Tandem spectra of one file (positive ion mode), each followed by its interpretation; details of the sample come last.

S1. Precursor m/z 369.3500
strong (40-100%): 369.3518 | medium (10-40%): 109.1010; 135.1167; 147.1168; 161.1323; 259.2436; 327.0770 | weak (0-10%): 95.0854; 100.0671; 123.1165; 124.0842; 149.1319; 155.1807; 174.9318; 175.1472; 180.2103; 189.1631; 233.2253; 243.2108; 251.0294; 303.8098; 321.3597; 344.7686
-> Composition C27H45+; not identified further. Observed at 0.1 min.
Peaks:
- 95.0854 = C7H11+
- 109.1010 = C8H13+
- 123.1165 = C9H15+
- 135.1167 = C10H15+
- 147.1168 = C11H15+
- 149.1319 = C11H17+
- 161.1323 = C12H17+
- 175.1472 = C13H19+
- 189.1631 = C14H21+
- 233.2253 = C17H29+
- 243.2108 = C18H27+
- 369.3518 = precursor

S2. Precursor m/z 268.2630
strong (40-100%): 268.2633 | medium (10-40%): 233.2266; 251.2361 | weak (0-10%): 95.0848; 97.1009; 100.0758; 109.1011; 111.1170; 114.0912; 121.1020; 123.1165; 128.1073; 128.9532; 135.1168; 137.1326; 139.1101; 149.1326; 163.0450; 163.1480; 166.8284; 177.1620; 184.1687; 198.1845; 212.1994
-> Composition C17H34NO+; not identified further. Observed at 0.4 min.
Peaks:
- 95.0848 = C7H11+
- 97.1009 = C7H13+
- 100.0758 = C5H10NO+
- 109.1011 = C8H13+
- 111.1170 = C8H15+
- 114.0912 = C6H12NO+
- 121.1020 = C9H13+
- 123.1165 = C9H15+
- 128.1073 = C7H14NO+
- 135.1168 = C10H15+
- 137.1326 = C10H17+
- 184.1687 = C11H22NO+
- 198.1845 = C12H24NO+
- 233.2266 = C17H29+
- 251.2361 = C17H31O+
- 268.2633 = precursor

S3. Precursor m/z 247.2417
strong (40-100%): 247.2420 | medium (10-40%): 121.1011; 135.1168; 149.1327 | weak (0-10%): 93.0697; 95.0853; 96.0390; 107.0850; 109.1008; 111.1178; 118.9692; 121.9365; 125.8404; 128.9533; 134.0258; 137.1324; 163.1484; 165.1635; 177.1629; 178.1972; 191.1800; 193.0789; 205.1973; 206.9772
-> Composition C18H31+; not identified further. Observed at 1.5 min.
Peaks:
- 93.0697 = C7H9+
- 95.0853 = C7H11+
- 107.0850 = C8H11+
- 109.1008 = C8H13+
- 111.1178 = C8H15+
- 121.1011 = C9H13+
- 135.1168 = C10H15+
- 137.1324 = C10H17+
- 149.1327 = C11H17+
- 163.1484 = C12H19+
- 165.1635 = C12H21+
- 177.1629 = C13H21+
- 191.1800 = C14H23+
- 247.2420 = precursor

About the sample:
Species: Homo sapiens
Mass spectrometer: LTQ Orbitrap Velos
Time: 0 hours
Treatment: MERS-CoV expressing RFP infection
Method: lipidomics, positive mode
Material: Calu-3 2B4 cells
Study: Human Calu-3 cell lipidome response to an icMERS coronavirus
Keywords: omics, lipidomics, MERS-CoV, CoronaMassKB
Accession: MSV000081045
